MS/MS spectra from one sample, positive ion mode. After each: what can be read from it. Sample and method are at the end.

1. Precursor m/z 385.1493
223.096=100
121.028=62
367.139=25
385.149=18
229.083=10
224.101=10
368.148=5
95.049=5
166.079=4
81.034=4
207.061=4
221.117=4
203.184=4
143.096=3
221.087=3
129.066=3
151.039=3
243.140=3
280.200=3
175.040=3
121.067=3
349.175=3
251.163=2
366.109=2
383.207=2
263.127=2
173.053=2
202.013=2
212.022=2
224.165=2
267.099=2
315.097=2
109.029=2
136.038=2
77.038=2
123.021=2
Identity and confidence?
Ion formula C18H25O9+; adduct and structure open. Confidence 0.99. RT 151 s.
Fragment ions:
  385.149 = precursor
  367.139 = C18H23O8+
  223.096 = C12H15O4+
  121.028 = C7H5O2+
  95.049 = C6H7O+
  81.034 = C5H5O+

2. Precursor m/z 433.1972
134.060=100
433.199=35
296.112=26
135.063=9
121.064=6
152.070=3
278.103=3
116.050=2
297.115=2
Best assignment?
Likely formula C22H28N2O7 ([M+H]+, ion C22H29N2O7+). Confidence 0.99. RT 152 s.
Fragment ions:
  433.199 = precursor
  296.112 = C14H18NO6+
  134.060 = C8H8NO+
Structure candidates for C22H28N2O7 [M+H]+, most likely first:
  CNc1ccccc1C(=O)OCC1OC(Oc2ccc(CCN)cc2)C(O)C(O)C1O (in silico) (19%)
  not listed (81%)

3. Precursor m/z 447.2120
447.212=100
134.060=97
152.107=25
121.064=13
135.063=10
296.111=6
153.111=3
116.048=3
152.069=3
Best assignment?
Likely formula C23H30N2O7 ([M+H]+, ion C23H31N2O7+). Confidence 0.99. RT 157 s.
Fragment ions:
  447.212 = precursor
  152.107 = C9H14NO+
  134.060 = C8H8NO+
  121.064 = C8H9O+
Structure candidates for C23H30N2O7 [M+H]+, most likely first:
  CNCCc1ccc(OC2OC(COC(=O)c3ccccc3NC)C(O)C(O)C2O)cc1 (in silico) (18%)
  not listed (82%)

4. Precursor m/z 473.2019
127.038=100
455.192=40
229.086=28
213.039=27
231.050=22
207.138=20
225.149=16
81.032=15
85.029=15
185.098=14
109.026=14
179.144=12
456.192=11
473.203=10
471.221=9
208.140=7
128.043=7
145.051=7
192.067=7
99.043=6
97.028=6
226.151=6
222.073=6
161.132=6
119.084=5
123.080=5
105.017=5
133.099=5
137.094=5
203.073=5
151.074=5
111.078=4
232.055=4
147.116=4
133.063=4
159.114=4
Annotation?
Ion formula C22H33O11+; adduct and structure open. Confidence 0.97. RT 158 s.
Fragment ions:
  473.203 = precursor
  455.192 = C22H31O10+
  231.050 = C9H11O7+
  229.086 = C14H13O3+
  225.149 = C13H21O3+
  213.039 = C9H9O6+
  207.138 = C13H19O2+
  179.144 = C12H19O+
  161.132 = C12H17+
  147.116 = C11H15+
  127.038 = C6H7O3+
  123.080 = C8H11O+
  99.043 = C5H7O2+
  97.028 = C5H5O2+
  85.029 = C4H5O2+

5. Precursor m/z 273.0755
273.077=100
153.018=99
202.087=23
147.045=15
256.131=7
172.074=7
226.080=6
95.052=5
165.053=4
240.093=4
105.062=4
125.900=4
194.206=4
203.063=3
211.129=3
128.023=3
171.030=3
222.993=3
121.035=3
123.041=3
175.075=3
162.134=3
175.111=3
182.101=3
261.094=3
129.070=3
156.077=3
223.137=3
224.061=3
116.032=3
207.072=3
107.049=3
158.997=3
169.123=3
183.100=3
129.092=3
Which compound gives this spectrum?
Ion formula C15H13O5+; adduct and structure open. Confidence 1.00. RT 159 s.
Fragment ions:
  273.077 = precursor
  153.018 = C7H5O4+
Structure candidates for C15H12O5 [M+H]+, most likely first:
  naringenin, O=C1CC(c2ccc(O)cc2)Oc2cc(O)cc(O)c21 (25%)
  Naringenin chalcone, O=C(C=Cc1ccc(O)cc1)c1c(O)cc(O)cc1O (6%)
  O=C(C=Cc1ccccc1O)c1c(O)cc(O)cc1O (3%)
  not listed (66%)

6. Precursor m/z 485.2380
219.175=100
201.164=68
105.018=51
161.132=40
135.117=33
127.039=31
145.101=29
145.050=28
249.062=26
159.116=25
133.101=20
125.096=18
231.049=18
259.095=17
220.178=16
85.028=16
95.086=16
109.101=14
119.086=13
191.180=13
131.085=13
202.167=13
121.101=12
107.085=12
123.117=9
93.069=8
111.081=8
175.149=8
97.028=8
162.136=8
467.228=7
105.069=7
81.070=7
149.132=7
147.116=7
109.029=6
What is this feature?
Ion formula C24H37O10+; adduct and structure open. Confidence 0.99. RT 162 s.
Fragment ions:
  467.228 = C24H35O9+
  249.062 = C9H13O8+
  231.049 = C9H11O7+
  219.175 = C15H23O+
  201.164 = C15H21+
  191.180 = C14H23+
  161.132 = C12H17+
  159.116 = C12H15+
  149.132 = C11H17+
  147.116 = C11H15+
  145.101 = C11H13+
  145.050 = C6H9O4+
  135.117 = C10H15+
  133.101 = C10H13+
  131.085 = C10H11+
  127.039 = C6H7O3+
  125.096 = C8H13O+
  123.117 = C9H15+
  121.101 = C9H13+
  119.086 = C9H11+
  111.081 = C7H11O+
  109.101 = C8H13+
  109.029 = C6H5O2+
  107.085 = C8H11+
  105.018 = C3H5O4+
  97.028 = C5H5O2+
  95.086 = C7H11+
  93.069 = C7H9+
  85.028 = C4H5O2+
  81.070 = C6H9+

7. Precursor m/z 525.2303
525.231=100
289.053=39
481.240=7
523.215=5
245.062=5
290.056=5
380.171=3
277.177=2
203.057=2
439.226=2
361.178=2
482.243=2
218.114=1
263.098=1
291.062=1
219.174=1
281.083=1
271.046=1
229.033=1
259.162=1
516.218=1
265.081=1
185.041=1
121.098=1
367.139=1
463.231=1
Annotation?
Likely formula C24H38O11 ([M+Na]+, ion C24H38NaO11+). Confidence 0.96. RT 163 s.
Fragment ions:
  525.231 = precursor
  481.240 = C23H38NaO9+
  289.053 = C9H14NaO9+
  277.177 = C15H26NaO3+
  245.062 = C8H14NaO7+

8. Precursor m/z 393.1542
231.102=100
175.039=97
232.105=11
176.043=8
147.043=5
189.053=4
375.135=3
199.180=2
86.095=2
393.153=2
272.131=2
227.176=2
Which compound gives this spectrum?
Likely formula C20H24O8 ([M+H]+, ion C20H25O8+). Likely class: Coumarins and derivatives. Confidence 0.92. RT 169 s.
Fragment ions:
  393.153 = precursor
  231.102 = C14H15O3+
  175.039 = C10H7O3+
  147.043 = C9H7O2+
Structure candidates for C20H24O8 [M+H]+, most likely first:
  CC(C)=CCc1cc2ccc(=O)oc2cc1OC1OC(CO)C(O)C(O)C1O (15%)
  CC(C)=CCc1c(OC2(O)C(CO)OCC(O)C2O)ccc2ccc(=O)oc12 (7%)
  CC(C)=CCc1ccc2oc(=O)c(OC3OC(CO)C(O)C(O)C3O)cc2c1 (5%)
  CC(C)=CCc1c(OC2OC(CO)C(O)C(O)C2O)ccc2ccc(=O)oc12 (4%)
  not listed (69%)

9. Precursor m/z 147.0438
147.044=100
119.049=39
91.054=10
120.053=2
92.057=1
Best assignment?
Ion formula C9H7O2+; adduct and structure open. Confidence 1.00. RT 172 s.
Fragment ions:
  147.044 = precursor
  119.049 = C8H7O+
  91.054 = C7H7+

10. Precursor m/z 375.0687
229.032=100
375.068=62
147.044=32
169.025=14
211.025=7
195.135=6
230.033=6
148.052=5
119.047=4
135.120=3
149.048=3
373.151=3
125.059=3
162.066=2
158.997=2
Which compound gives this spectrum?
Likely formula C16H16O9 ([M+Na]+, ion C16H16NaO9+). Confidence 0.96. RT 173 s.
Fragment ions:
  375.068 = precursor
  229.032 = C7H10NaO7+
  211.025 = C9H7O6+
  147.044 = C9H7O2+
  119.047 = C6H8NaO+
Structure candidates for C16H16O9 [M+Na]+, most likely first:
  COC(=O)C(CC(=O)O)C(OC(=O)C=Cc1ccc(O)cc1)C(=O)O (in silico) (10%)
  COC(=O)CC(C(=O)O)C(OC(=O)C=Cc1ccc(O)cc1)C(=O)O (9%)
  not listed (81%)

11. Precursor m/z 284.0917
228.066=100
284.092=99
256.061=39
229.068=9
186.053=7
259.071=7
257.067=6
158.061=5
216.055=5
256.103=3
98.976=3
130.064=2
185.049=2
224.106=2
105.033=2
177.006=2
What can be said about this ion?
Ion formula C16H14NO4+; adduct and structure open. Confidence 0.98. RT 177 s.
Fragment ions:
  284.092 = precursor
  256.061 = C14H10NO4+
  228.066 = C13H10NO3+

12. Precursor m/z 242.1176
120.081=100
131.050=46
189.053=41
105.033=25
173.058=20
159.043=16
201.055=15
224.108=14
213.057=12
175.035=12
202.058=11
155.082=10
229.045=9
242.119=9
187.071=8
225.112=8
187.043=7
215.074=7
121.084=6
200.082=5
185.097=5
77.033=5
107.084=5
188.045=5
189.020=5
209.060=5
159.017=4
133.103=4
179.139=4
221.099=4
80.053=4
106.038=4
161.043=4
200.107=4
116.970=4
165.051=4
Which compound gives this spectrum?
Likely formula C15H15NO2 ([M+H]+, ion C15H16NO2+). Confidence 0.93. RT 182 s.
Fragment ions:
  242.119 = precursor
  224.108 = C15H14NO+
  131.050 = C9H7O+
  120.081 = C8H10N+
  105.033 = C7H5O+

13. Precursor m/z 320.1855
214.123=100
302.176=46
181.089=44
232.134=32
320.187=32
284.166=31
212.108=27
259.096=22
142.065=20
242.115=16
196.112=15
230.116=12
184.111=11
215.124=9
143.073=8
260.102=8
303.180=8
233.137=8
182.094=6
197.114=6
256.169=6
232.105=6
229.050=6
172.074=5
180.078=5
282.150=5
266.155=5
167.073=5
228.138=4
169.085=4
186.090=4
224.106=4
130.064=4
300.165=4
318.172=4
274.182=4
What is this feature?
Likely formula C18H25NO4 ([M+H]+, ion C18H26NO4+). Confidence 0.97. RT 188 s.
Fragment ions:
  320.187 = precursor
  302.176 = C18H24NO3+
  284.166 = C18H22NO2+
  256.169 = C17H22NO+
  230.116 = C14H16NO2+
  228.138 = C15H18NO+
  214.123 = C14H16NO+
  184.111 = C13H14N+
  169.085 = C9H13O3+
  142.065 = C10H8N+

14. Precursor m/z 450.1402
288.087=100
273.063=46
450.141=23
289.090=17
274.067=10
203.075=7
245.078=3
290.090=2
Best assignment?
Likely formula C21H23NO10 ([M+H]+, ion C21H24NO10+). Confidence 0.93. RT 190 s.
Fragment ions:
  450.141 = precursor
  288.087 = C15H14NO5+
  273.063 = C14H11NO5+•

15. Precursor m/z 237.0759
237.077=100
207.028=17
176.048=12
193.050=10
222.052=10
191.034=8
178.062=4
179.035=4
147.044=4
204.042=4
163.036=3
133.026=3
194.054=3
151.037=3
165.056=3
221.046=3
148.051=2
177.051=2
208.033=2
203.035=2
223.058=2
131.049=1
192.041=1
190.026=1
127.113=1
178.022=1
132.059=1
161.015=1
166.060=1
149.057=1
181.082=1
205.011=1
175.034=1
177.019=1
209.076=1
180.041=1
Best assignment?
Likely formula C12H12O5 ([M+H]+, ion C12H13O5+). Confidence 0.99. RT 195 s.
Fragment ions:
  237.077 = precursor
  222.052 = C11H10O5+•
  221.046 = C11H9O5+
  207.028 = C10H7O5+
  204.042 = C11H8O4+•
  203.035 = C11H7O4+
  193.050 = C10H9O4+
  191.034 = C10H7O4+
  179.035 = C9H7O4+
  178.062 = C10H10O3+•
  177.019 = C9H5O4+
  165.056 = C9H9O3+
  148.051 = C9H8O2+•
  147.044 = C9H7O2+
  131.049 = C9H7O+

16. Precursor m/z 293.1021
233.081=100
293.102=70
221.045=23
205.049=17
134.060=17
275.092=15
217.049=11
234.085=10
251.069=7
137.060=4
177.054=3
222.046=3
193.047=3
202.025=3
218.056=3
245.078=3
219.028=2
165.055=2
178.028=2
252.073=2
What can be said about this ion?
Likely formula C15H16O6 ([M+H]+, ion C15H17O6+). Confidence 0.99. RT 196 s.
Fragment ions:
  293.102 = precursor
  275.092 = C15H15O5+
  233.081 = C13H13O4+
  221.045 = C11H9O5+
  217.049 = C12H9O4+
  205.049 = C11H9O4+
Structure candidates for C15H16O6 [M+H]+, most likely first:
  Grandmarin, COc1cc2c(c3oc(=O)ccc13)C(O)C(O)C(C)(C)O2 (32%)
  not listed (68%)

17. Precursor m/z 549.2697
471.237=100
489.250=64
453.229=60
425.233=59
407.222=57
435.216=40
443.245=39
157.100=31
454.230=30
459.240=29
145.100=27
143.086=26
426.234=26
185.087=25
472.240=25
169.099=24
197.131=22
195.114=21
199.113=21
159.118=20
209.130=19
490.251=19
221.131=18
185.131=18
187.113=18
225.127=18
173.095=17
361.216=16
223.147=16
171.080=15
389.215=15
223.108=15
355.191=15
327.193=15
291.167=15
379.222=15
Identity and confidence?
Ion formula C29H41O10+; adduct and structure open. Confidence 0.92. RT 197 s.
Fragment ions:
  489.250 = C27H37O8+
  471.237 = C27H35O7+
  459.240 = C26H35O7+
  453.229 = C27H33O6+
  443.245 = C26H35O6+
  435.216 = C27H31O5+
  425.233 = C26H33O5+
  407.222 = C26H31O4+
  389.215 = C19H33O8+
  355.191 = C22H27O4+
  225.127 = C16H17O+
  223.147 = C17H19+
  185.131 = C14H17+
  171.080 = C12H11O+
  159.118 = C12H15+
  157.100 = C12H13+
  143.086 = C11H11+

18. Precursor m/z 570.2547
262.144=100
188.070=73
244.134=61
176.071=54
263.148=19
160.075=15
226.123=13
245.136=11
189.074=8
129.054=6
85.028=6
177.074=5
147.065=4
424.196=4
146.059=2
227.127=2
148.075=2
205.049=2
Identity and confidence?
Likely formula C27H39NO12 ([M+H]+, ion C27H40NO12+). Confidence 0.96. RT 199 s.
Fragment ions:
  262.144 = C15H20NO3+
  244.134 = C15H18NO2+
  226.123 = C15H16NO+
  188.070 = C11H10NO2+
  176.071 = C10H10NO2+
  160.075 = C10H10NO+
  147.065 = C6H11O4+
  129.054 = C6H9O3+
  85.028 = C4H5O2+

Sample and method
Source: Citrus sinensis
Instrument: maXis 4G
Study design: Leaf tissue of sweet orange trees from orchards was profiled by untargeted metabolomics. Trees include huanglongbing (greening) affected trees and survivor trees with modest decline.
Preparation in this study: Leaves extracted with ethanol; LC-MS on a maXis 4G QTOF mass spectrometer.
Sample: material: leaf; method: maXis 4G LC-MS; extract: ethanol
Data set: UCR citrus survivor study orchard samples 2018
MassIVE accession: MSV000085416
